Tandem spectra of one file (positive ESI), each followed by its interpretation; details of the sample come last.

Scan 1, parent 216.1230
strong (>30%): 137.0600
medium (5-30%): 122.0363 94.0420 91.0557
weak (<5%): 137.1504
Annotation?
Composition C10H18NO4+; not identified further. Estimated probability 0.99.
Peaks: 137.0600 = C8H9O2+; 122.0363 = C7H6O2+•; 94.0420 = C6H6O+•

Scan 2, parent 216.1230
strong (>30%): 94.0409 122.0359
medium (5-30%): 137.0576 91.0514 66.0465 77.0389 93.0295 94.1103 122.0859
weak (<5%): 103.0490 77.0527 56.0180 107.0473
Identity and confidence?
Composition C10H18NO4+; not identified further. Class: Phenols. Estimated probability 0.94.
Peaks: 122.0359 = C7H6O2+•; 94.0409 = C6H6O+•; 77.0389 = C6H5+

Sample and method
Organism: Ginkgo biloba
MS platform: 6520B Q-TOF LC/MS
Material: 3-(4'Hydrooxy-3'-methoxyphenyl)-1,3-diol
Run type: standard
Project: MS/MS spectra of 48 purified compounds from Ginkgo Biloba
